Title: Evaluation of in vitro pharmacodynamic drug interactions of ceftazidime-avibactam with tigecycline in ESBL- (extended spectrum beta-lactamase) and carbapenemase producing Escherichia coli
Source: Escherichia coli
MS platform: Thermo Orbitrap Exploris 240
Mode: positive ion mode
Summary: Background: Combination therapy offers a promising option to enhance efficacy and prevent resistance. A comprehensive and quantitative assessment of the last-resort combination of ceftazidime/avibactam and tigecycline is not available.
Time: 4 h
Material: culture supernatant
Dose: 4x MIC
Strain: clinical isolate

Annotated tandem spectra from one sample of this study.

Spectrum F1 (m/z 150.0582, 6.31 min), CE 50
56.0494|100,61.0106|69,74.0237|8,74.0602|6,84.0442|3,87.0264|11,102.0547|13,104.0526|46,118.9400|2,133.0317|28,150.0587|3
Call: Putatively Methionine (C5H11NO2S, [M+H]+): CSCCC(N)C(=O)O. Belongs to Carboxylic acids and derivatives.
Annotated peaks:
  56.0494: C3H6N+
  61.0106: C2H5S+
  74.0237: C2H4NO2+
  74.0602: C3H8NO+
  84.0442: C4H6NO+
  87.0264: C4H7S+
  102.0547: C4H8NO2+
  104.0526: C4H10NS+
  133.0317: C5H9O2S+
  150.0587: C5H12NO2S+ (precursor)

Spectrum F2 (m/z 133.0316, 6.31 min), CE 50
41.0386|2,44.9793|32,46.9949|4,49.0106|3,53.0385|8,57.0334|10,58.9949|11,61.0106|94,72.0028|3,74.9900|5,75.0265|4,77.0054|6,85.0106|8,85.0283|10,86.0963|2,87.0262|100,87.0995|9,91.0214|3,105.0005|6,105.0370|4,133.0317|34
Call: The ion is C5H9O2S+.
Annotated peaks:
  44.9793: CHS+
  53.0385: C4H5+
  57.0334: C3H5O+
  58.9949: C2H3S+
  61.0106: C2H5S+
  74.9900: C2H3OS+
  75.0265: C3H7S+
  77.0054: C2H5OS+
  85.0106: C4H5S+
  85.0283: C4H5O2+
  87.0262: C4H7S+
  105.0005: C3H5O2S+
  105.0370: C4H9OS+
  133.0317: C5H9O2S+ (precursor)

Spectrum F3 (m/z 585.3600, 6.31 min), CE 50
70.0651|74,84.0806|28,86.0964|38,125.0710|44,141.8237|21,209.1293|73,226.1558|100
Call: Formula only (level 4): ion C23H53F3N4O7P+; adduct uncertain.
Annotated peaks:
  70.0651: C4H8N+
  84.0806: C5H10N+
  86.0964: C5H12N+

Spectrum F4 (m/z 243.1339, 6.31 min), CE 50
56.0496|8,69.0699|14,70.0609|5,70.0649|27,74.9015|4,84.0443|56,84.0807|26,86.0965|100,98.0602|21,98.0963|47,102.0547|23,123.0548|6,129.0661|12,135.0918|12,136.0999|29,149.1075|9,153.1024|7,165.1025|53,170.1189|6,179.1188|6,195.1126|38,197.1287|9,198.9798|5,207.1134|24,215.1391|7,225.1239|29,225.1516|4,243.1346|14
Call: The ion is C11H19N2O4+.
Annotated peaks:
  56.0496: C3H6N+
  69.0699: C5H9+
  70.0649: C4H8N+
  84.0443: C4H6NO+
  84.0807: C5H10N+
  86.0965: C5H12N+
  98.0602: C5H8NO+
  98.0963: C6H12N+
  102.0547: C4H8NO2+
  123.0548: C6H7N2O+
  129.0661: C5H9N2O2+
  135.0918: C8H11N2+
  136.0999: C8H12N2+•
  149.1075: C9H13N2+
  153.1024: C8H13N2O+
  165.1025: C9H13N2O+
  179.1188: C10H15N2O+
  195.1126: C10H15N2O2+
  197.1287: C10H17N2O2+
  207.1134: C11H15N2O2+
  215.1391: C10H19N2O3+
  225.1239: C11H17N2O3+
  243.1346: C11H19N2O4+ (precursor)

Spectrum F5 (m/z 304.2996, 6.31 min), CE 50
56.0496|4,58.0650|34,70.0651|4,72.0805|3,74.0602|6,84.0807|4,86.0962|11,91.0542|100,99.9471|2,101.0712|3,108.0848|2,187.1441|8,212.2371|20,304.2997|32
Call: The ion is C21H38N+. Likely class: Benzene and substituted derivatives.
Annotated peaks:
  58.0650: C3H8N+
  86.0962: C5H12N+
  91.0542: C7H7+
  212.2371: C14H30N+
  304.2997: C21H38N+ (precursor)

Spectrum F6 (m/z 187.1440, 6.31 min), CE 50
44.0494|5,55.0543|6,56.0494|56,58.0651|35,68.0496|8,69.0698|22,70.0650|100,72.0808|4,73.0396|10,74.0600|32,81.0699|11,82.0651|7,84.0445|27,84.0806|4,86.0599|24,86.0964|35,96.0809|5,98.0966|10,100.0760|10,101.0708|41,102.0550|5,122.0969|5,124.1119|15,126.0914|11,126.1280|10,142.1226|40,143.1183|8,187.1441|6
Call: The ion is C9H19N2O2+. May be an in-source fragment.
Annotated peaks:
  44.0494: C2H6N+
  55.0543: C4H7+
  56.0494: C3H6N+
  58.0651: C3H8N+
  68.0496: C4H6N+
  69.0698: C5H9+
  70.0650: C4H8N+
  72.0808: C4H10N+
  73.0396: C2H5N2O+
  74.0600: C3H8NO+
  81.0699: C6H9+
  82.0651: C5H8N+
  84.0445: C4H6NO+
  84.0806: C5H10N+
  86.0599: C4H8NO+
  86.0964: C5H12N+
  96.0809: C6H10N+
  98.0966: C6H12N+
  100.0760: C5H10NO+
  101.0708: C4H9N2O+
  102.0550: C4H8NO2+
  122.0969: C8H12N+
  124.1119: C8H14N+
  126.0914: C7H12NO+
  126.1280: C8H16N+
  142.1226: C8H16NO+
  143.1183: C7H15N2O+
  187.1441: C9H19N2O2+ (precursor)

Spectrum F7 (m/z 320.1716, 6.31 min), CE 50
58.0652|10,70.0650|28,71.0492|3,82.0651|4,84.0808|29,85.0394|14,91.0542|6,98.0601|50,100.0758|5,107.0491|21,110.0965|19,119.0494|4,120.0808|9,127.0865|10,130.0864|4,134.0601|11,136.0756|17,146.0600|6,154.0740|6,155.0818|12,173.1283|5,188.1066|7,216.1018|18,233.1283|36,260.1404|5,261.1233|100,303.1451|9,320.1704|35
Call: Ion C15H22N5O3+, likely [M+H]+ of C15H21N5O3; structure open.
Annotated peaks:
  58.0652: C3H8N+
  70.0650: C4H8N+
  84.0808: C5H10N+
  85.0394: C3H5N2O+
  91.0542: C7H7+
  98.0601: C5H8NO+
  100.0758: C5H10NO+
  107.0491: C7H7O+
  110.0965: C7H12N+
  120.0808: C8H10N+
  127.0865: C6H11N2O+
  134.0601: C8H8NO+
  136.0756: C8H10NO+
  146.0600: C9H8NO+
  155.0818: C7H11N2O2+
  173.1283: C8H17N2O2+
  188.1066: C12H14NO+
  216.1018: C13H14NO2+
  233.1283: C13H17N2O2+
  261.1233: C14H17N2O3+
  303.1451: C15H19N4O3+
  320.1704: C15H22N5O3+ (precursor)
Chance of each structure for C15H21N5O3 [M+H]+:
  N=C(N)NCCCC1NC(=O)C(Cc2ccc(O)cc2)NC1=O (43%)
  none of these (57%)

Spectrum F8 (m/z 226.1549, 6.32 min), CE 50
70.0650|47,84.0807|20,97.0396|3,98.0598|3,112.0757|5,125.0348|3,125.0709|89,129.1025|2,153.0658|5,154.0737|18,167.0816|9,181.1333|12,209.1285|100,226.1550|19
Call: The ion is C11H20N3O2+. Likely class: Carboxylic acids and derivatives. May be an in-source fragment.
Annotated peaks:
  70.0650: C4H8N+
  84.0807: C5H10N+
  112.0757: C6H10NO+
  125.0709: C6H9N2O+
  153.0658: C7H9N2O2+
  154.0737: C7H10N2O2+•
  167.0816: C8H11N2O2+
  181.1333: C10H17N2O+
  209.1285: C11H17N2O2+
  226.1550: C11H20N3O2+ (precursor)

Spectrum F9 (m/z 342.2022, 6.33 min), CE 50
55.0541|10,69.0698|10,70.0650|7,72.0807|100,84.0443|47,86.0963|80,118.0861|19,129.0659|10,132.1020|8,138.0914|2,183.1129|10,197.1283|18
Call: The ion is C16H28N3O5+.
Annotated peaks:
  55.0541: C4H7+
  69.0698: C5H9+
  70.0650: C4H8N+
  72.0807: C4H10N+
  84.0443: C4H6NO+
  86.0963: C5H12N+
  118.0861: C5H12NO2+
  129.0659: C5H9N2O2+
  132.1020: C6H14NO2+
  183.1129: C9H15N2O2+
  197.1283: C10H17N2O2+
Chance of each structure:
  Glu-Ile-Val, CCC(C)C(NC(=O)C(N)CCC(=O)O)C(=O)NC(C(=O)O)C(C)C as [M+H-H2O]+ (11%)
  CCC(C)C(NC(=O)C1CCC(=O)N1)C(=O)NC(C(=O)O)C(C)C as [M+H]+ (in silico) (9%)
  none of these (80%)

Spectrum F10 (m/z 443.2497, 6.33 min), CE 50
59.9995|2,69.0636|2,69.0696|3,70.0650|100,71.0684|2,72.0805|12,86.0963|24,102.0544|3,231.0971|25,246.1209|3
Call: Ion C20H35N4O7+, likely [M+H]+ of C20H34N4O7; structure open.
Annotated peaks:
  70.0650: C4H8N+
  72.0805: C4H10N+
  86.0963: C5H12N+
  231.0971: C9H15N2O5+
Chance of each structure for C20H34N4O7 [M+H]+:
  CCC(C)C(N)C(=O)NC(C(=O)N1CCCC1C(=O)NC(CC(=O)O)C(=O)O)C(C)C (in silico) (8%)
  CCC(C)C(NC(=O)C(N)C(C)C)C(=O)N1CCCC1C(=O)NC(CC(=O)O)C(=O)O (in silico) (3%)
  none of these (89%)

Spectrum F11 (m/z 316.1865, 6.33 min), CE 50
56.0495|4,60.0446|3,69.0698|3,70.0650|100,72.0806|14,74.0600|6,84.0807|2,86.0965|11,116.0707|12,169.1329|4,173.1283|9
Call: Ion C14H26N3O5+, likely [M+H]+ of C14H25N3O5; structure open. Likely class: Carboxylic acids and derivatives.
Annotated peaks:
  56.0495: C3H6N+
  70.0650: C4H8N+
  72.0806: C4H10N+
  74.0600: C3H8NO+
  86.0965: C5H12N+
  116.0707: C5H10NO2+
  173.1283: C8H17N2O2+
Chance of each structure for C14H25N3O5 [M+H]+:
  Thr-Val-Pro, CC(C)C(NC(=O)C(N)C(C)O)C(=O)N1CCCC1C(=O)O (20%)
  none of these (80%)

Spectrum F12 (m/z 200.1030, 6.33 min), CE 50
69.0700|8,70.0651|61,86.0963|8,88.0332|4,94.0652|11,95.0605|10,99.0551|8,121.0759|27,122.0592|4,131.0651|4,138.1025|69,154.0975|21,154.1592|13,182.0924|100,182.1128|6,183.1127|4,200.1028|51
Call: Ion C8H14N3O3+, likely [M+H]+ of C8H13N3O3; structure open. Likely class: Carboxylic acids and derivatives.
Annotated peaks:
  69.0700: C5H9+
  70.0651: C4H8N+
  86.0963: C5H12N+
  94.0652: C6H8N+
  95.0605: C5H7N2+
  99.0551: C4H7N2O+
  121.0759: C7H9N2+
  138.1025: C7H12N3+
  154.0975: C7H12N3O+
  182.0924: C8H12N3O2+
  200.1028: C8H14N3O3+ (precursor)

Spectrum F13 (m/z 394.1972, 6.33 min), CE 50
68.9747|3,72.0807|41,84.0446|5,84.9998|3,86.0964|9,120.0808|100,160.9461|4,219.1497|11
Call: Ion C19H28N3O6+, likely [M+H]+ of C19H27N3O6; structure open.
Annotated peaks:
  72.0807: C4H10N+
  84.0446: C4H6NO+
  86.0964: C5H12N+
  120.0808: C8H10N+
  219.1497: C13H19N2O+
Chance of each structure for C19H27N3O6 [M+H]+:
  Phe-Val-Glu, CC(C)C(NC(=O)C(N)Cc1ccccc1)C(=O)NC(CCC(=O)O)C(=O)O (23%)
  Val-Phe-Glu, CC(C)C(N)C(=O)NC(Cc1ccccc1)C(=O)NC(CCC(=O)O)C(=O)O (5%)
  none of these (72%)

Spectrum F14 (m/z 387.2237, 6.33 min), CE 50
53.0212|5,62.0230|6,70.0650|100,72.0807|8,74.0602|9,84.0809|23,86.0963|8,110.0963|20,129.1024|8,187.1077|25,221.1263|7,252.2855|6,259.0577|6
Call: Ion C17H31N4O6+, likely [M+H]+ of C17H30N4O6; structure open.
Annotated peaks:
  62.0230: CH4NO2+
  70.0650: C4H8N+
  72.0807: C4H10N+
  74.0602: C3H8NO+
  84.0809: C5H10N+
  86.0963: C5H12N+
  110.0963: C7H12N+
  129.1024: C6H13N2O+
  187.1077: C8H15N2O3+
Chance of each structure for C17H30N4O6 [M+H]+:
  CC(NC(=O)C1CCCN1C(=O)C(NC(=O)C(N)C(C)O)C(C)C)C(=O)O (in silico) (17%)
  none of these (83%)

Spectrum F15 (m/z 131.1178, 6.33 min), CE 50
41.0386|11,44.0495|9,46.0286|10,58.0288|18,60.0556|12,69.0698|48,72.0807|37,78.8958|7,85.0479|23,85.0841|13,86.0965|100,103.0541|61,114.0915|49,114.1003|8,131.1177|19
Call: Ion C6H15N2O+, likely [M+H]+ of C6H14N2O; structure open. Likely class: Carboxylic acids and derivatives.
Annotated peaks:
  41.0386: C3H5+
  44.0495: C2H6N+
  46.0286: CH4NO+
  58.0288: C2H4NO+
  69.0698: C5H9+
  72.0807: C4H10N+
  86.0965: C5H12N+
  114.0915: C6H12NO+
  131.1177: C6H15N2O+ (precursor)
Chance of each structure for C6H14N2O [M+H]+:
  N-(5-aminopentyl)formamide, NCCCCCNC=O (45%)
  none of these (55%)

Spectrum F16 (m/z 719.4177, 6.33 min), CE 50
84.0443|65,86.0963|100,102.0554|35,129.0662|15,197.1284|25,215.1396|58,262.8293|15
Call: The ion is C32H59N6O12+.
Annotated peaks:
  84.0443: C4H6NO+
  86.0963: C5H12N+
  102.0554: C4H8NO2+
  129.0662: C5H9N2O2+
  197.1284: C10H17N2O2+
  215.1396: C10H19N2O3+
Chance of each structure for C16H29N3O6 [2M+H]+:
  Glu-Leu-Val, CC(C)CC(NC(=O)C(N)CCC(=O)O)C(=O)NC(C(=O)O)C(C)C (10%)
  Glu-Ile-Val, CCC(C)C(NC(=O)C(N)CCC(=O)O)C(=O)NC(C(=O)O)C(C)C (6%)
  none of these (84%)

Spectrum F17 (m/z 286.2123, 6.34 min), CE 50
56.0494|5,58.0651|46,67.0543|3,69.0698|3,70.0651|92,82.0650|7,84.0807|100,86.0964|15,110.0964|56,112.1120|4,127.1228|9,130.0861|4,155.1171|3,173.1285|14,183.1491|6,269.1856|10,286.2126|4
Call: Ion formula probably C14H28N3O3+. Likely class: Carboxylic acids and derivatives.
Annotated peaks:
  56.0494: C3H6N+
  58.0651: C3H8N+
  70.0651: C4H8N+
  82.0650: C5H8N+
  84.0807: C5H10N+
  86.0964: C5H12N+
  110.0964: C7H12N+
  112.1120: C7H14N+
  127.1228: C7H15N2+
  130.0861: C6H12NO2+
  173.1285: C8H17N2O2+
  183.1491: C10H19N2O+
  269.1856: C14H25N2O3+
  286.2126: C14H28N3O3+ (precursor)

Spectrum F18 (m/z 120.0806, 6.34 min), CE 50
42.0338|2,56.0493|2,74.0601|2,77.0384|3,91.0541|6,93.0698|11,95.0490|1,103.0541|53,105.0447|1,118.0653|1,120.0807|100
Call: The ion is C8H10N+. May be an in-source fragment.
Annotated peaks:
  56.0493: C3H6N+
  77.0384: C6H5+
  91.0541: C7H7+
  93.0698: C7H9+
  103.0541: C8H7+
  120.0807: C8H10N+ (precursor)

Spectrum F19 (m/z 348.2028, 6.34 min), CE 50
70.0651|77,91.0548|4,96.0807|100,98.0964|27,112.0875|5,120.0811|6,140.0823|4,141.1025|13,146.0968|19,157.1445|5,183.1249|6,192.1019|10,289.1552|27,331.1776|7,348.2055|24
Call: The ion is C17H26N5O3+. Likely class: Carboxylic acids and derivatives.
Annotated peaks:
  70.0651: C4H8N+
  96.0807: C6H10N+
  98.0964: C6H12N+
  112.0875: C5H10N3+
  120.0811: C8H10N+
  141.1025: C7H13N2O+
  146.0968: C10H12N+
  157.1445: C7H17N4+
  192.1019: C11H14NO2+
  289.1552: C16H21N2O3+
  348.2055: C17H26N5O3+ (precursor)

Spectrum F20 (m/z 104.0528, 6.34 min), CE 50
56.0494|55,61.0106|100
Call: The ion is C4H10NS+. May be an in-source fragment.
Annotated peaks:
  56.0494: C3H6N+
  61.0106: C2H5S+

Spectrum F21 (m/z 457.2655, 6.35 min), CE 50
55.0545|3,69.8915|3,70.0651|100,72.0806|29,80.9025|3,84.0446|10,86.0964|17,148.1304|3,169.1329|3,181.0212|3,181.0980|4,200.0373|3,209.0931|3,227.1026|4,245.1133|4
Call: The ion is C21H37N4O7+.
Annotated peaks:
  70.0651: C4H8N+
  72.0806: C4H10N+
  84.0446: C4H6NO+
  86.0964: C5H12N+
  181.0980: C9H13N2O2+

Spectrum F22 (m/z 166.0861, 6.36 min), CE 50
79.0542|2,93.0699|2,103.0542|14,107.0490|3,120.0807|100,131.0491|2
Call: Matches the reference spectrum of Phenylalanine. Formula C9H11NO2, ion [M+H]+, structure NC(Cc1ccccc1)C(=O)O. (Organic acids and derivatives / Carboxylic acids and derivatives).
Annotated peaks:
  79.0542: C6H7+
  93.0699: C7H9+
  103.0542: C8H7+
  107.0490: C7H7O+
  120.0807: C8H10N+
  131.0491: C9H7O+
